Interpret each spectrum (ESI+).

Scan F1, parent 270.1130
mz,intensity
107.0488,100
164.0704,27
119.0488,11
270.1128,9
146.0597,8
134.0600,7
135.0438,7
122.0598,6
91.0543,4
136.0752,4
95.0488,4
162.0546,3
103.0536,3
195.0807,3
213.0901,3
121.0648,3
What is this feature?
Composition C16H16NO3+; not identified further. RT = 3.1 min.
Peak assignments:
  270.1128 C16H16NO3+ (precursor)
  164.0704 C9H10NO2+
  146.0597 C9H8NO+
  135.0438 C8H7O2+
  134.0600 C8H8NO+
  122.0598 C7H8NO+
  119.0488 C8H7O+
  107.0488 C7H7O+
  91.0543 C7H7+

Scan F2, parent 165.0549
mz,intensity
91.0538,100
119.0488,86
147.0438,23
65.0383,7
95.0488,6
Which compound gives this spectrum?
Composition C9H9O3+; not identified further. Likely class: Cinnamic acids and derivatives. RT = 3.1 min.
Peak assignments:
  147.0438 C9H7O2+ (H2O lost)
  119.0488 C8H7O+ (CH2O2 lost)
  95.0488 C6H7O+ (C3H2O2 lost)
  91.0538 C7H7+ (C2H2O3 lost)
  65.0383 C5H5+

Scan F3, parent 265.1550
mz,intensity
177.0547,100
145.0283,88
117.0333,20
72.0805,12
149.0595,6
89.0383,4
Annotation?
Feruloylputrescine, C14H20N2O3, [M+H]+, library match (level 2). SMILES COc1cc(C=CC(=O)NCCCCN)ccc1O. Class: Phenylpropanoids and polyketides > Cinnamic acids and derivatives. RT = 3.2 min.
Peak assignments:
  177.0547 C10H9O3+ feruloyl acylium
  149.0595 C9H9O2+ (piece *C=Cc1ccc(O)c(OC)c1)
  145.0283 C9H5O2+
  117.0333 C8H5O+
  89.0383 C7H5+
  72.0805 C4H10N+ (piece *CCCCN)

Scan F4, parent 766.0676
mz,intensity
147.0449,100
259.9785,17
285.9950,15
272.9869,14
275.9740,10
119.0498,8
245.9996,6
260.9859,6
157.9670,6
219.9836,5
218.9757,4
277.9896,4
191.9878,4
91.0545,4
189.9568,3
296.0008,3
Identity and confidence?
No confident match or formula. RT = 3.1 min

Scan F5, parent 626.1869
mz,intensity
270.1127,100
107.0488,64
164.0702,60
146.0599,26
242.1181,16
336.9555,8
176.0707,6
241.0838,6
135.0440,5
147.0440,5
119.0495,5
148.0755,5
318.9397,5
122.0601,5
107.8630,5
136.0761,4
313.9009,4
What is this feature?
Unassigned. RT = 3.1 min

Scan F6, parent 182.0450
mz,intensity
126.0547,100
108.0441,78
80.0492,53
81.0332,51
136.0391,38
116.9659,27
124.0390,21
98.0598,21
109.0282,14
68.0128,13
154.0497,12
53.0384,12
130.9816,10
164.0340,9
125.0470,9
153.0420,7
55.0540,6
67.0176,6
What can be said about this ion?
Ion C8H8NO4+, likely [M+H]+ of C8H7NO4; structure open. RT = 3.2 min.
Candidates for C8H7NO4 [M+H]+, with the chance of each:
  O=C1Nc2ccc(O)cc2OC1O, p=0.23
  not listed, p=0.77
Peak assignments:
  164.0340 C8H6NO3+ (H2O lost)
  154.0497 C7H8NO3+ (CO lost)
  136.0391 C7H6NO2+ (CH2O2 lost)
  126.0547 C6H8NO2+ (C2O2 lost)
  124.0390 C6H6NO2+ (C2H2O2 lost)
  109.0282 C6H5O2+ (C2H3NO2 lost)
  108.0441 C6H6NO+ (C2H2O3 lost)
  98.0598 C5H8NO+ (C3O3 lost)
  81.0332 C5H5O+
  80.0492 C5H6N+
  68.0128 C3H2NO+
  67.0176 C4H3O+
  53.0384 C4H5+

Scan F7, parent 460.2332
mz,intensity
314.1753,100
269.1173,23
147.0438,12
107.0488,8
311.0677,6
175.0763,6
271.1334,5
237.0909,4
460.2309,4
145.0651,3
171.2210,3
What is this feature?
Composition C25H34NO7+; not identified further. RT = 3.2 min.
Candidates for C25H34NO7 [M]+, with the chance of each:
  COc1cc2c(cc1OC1OC(C)C(O)C(O)C1O)C(Cc1ccc(O)cc1)[N+](C)(C)CC2 (in silico), p=0.12
  COc1cc2c(cc1O)C(Cc1ccc(OC3OC(C)C(O)C(O)C3O)cc1)[N+](C)(C)CC2 (in silico), p=0.04
  not listed, p=0.84
Peak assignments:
  460.2309 C25H34NO7+ (precursor)
  314.1753 C19H24NO3+
  269.1173 C17H17O3+
  237.0909 C16H13O2+
  147.0438 C9H7O2+
  107.0488 C7H7O+

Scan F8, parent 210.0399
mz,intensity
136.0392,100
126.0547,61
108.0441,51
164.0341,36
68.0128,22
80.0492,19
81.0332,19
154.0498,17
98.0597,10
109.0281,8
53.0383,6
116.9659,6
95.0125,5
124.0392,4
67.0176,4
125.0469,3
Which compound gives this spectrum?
Ion C9H8NO5+, likely [M+H]+ of C9H7NO5; structure open. RT = 3.2 min.
Peak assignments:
  164.0341 C8H6NO3+ (CH2O2 lost)
  154.0498 C7H8NO3+ (C2O2 lost)
  136.0392 C7H6NO2+ (C2H2O3 lost)
  126.0547 C6H8NO2+ (C3O3 lost)
  124.0392 C6H6NO2+ (C3H2O3 lost)
  109.0281 C6H5O2+
  108.0441 C6H6NO+
  95.0125 C5H3O2+
  81.0332 C5H5O+
  80.0492 C5H6N+
  68.0128 C3H2NO+
  67.0176 C4H3O+
  53.0383 C4H5+

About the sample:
Species: Piper fimbriulatum
Preparation in this study: Plant extracts analysed by untargeted LC-MS/MS on an Orbitrap ID-X; injection volume 1 uL for samples, 10 uL for blanks.
This injection: method: Orbitrap ID-X, LC-MS/MS
Project: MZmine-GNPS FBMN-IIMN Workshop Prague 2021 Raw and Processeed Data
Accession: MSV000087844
